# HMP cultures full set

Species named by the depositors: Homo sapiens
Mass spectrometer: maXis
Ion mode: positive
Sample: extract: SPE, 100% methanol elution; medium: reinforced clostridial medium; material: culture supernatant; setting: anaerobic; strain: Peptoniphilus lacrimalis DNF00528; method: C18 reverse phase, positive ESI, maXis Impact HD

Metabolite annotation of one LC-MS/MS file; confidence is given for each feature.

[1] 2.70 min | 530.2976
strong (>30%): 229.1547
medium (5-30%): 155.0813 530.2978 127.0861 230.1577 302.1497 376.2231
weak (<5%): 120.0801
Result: Ion C27H40N5O6+, likely [M+H]+ of C27H39N5O6; structure open.
Structure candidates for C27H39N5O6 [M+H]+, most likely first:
CCC(C)C(NC(=O)C1CCCN1C(=O)C(Cc1ccccc1)NC(=O)C1CCCN1C(=O)CN)C(=O)O (49%)
CC(C)CC(NC(=O)C1CCCN1C(=O)C(Cc1ccccc1)NC(=O)C1CCCN1C(=O)CN)C(=O)O (21%)
none of these (30%)
Fragment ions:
530.2978 C27H40N5O6+ (precursor)
302.1497 C16H20N3O3+
229.1547 C11H21N2O3+
155.0813 C7H11N2O2+
127.0861 C6H11N2O+
120.0801 C8H10N+

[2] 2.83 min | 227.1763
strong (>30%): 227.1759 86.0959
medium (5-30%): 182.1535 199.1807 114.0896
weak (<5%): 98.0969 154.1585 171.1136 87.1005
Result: Ion C12H23N2O2+, likely [M+H]+ of C12H22N2O2; structure open.
Structure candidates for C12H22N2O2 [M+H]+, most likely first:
Cyclo(L-leucyl-leucyl), CC(C)CC1NC(=O)C(CC(C)C)NC1=O (51%)
Cyclo-(Leu-Ile), CCC(C)C1N=C(O)C(CC(C)C)N=C1O (4%)
none of these (45%)
Fragment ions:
227.1759 C12H23N2O2+ (precursor)
199.1807 C11H23N2O+ loss of CO
182.1535 C11H20NO+ loss of CH3NO
171.1136 C8H15N2O2+ loss of C4H8
154.1585 C10H20N+ loss of C2H3NO2
98.0969 C6H12N+ loss of C6H11NO2
86.0959 C5H12N+ loss of C7H11NO2

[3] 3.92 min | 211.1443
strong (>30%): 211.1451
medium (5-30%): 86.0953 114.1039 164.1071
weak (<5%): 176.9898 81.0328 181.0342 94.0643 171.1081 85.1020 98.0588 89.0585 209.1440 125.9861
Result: Ion C11H19N2O2+, likely [M+H]+ of C11H18N2O2; structure open. Class: Carboxylic acids and derivatives.
Fragment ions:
211.1451 C11H19N2O2+ (precursor)
164.1071 C10H14NO+ loss of CH5NO
98.0588 C5H8NO+ loss of C6H11NO
94.0643 C6H8N+ loss of C5H11NO2
86.0953 C5H12N+ loss of C6H7NO2
85.1020 C6H13+ loss of C5H6N2O2
81.0328 C5H5O+ loss of C6H14N2O

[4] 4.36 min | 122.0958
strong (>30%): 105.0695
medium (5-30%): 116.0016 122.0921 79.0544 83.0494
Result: Composition C8H12N+; not identified further.
Fragment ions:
105.0695 C8H9+ loss of NH3
79.0544 C6H7+ loss of C2H5N

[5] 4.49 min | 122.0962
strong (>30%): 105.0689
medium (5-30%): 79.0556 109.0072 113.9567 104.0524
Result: Composition C8H12N+; not identified further.
Fragment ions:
105.0689 C8H9+ loss of NH3

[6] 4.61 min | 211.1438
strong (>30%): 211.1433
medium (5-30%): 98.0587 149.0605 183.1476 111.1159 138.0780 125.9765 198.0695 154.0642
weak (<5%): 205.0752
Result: Ion C11H19N2O2+, likely [M+H]+ of C11H18N2O2; structure open.
Structure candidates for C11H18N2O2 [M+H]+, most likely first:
Cyclo(proline-leucine), CC(C)CC1NC(=O)C2CCCN2C1=O (31%)
none of these (69%)
Fragment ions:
211.1433 C11H19N2O2+ (precursor)
183.1476 C10H19N2O+ loss of CO
138.0780 C7H10N2O+•
111.1159 C8H15+ loss of C3H4N2O2
98.0587 C5H8NO+ loss of C6H11NO

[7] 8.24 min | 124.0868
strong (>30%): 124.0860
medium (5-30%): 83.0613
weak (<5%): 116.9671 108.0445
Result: Composition C6H10N3+; not identified further.
Fragment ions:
124.0860 C6H10N3+ (precursor)
83.0613 C4H7N2+ loss of C2H3N

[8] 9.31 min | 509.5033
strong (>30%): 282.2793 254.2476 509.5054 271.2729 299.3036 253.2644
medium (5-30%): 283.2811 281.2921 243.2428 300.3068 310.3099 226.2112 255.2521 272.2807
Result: Ion C32H65N2O2+, likely [M+H]+ of C32H64N2O2; structure open. Class: Fatty Acyls.
Structure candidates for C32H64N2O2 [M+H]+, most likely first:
N-[2-(tetradecanoylamino)ethyl]hexadecanamide, CCCCCCCCCCCCCCCC(=O)NCCNC(=O)CCCCCCCCCCCCC (50%)
none of these (50%)
Fragment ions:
509.5054 C32H65N2O2+ (precursor)
310.3099 C20H40NO+ loss of C12H25NO
299.3036 C18H39N2O+
282.2793 C18H36NO+
281.2921 C18H37N2+
271.2729 C16H35N2O+
254.2476 C16H32NO+
253.2644 C16H33N2+
243.2428 C14H31N2O+

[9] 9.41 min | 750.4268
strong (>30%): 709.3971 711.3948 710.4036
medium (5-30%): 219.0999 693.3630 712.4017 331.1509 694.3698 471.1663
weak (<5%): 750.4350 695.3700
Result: C42H53FN9O3+ fits the precursor and fragments; [M+H]+ of C42H52FN9O3. Structure not assigned.
Fragment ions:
710.4036 C40H51FN8O3+•
709.3971 C40H50FN8O3+ loss of C2H3N
693.3630 C39H46FN8O3+ loss of C3H7N
331.1509 C15H19N6O3+
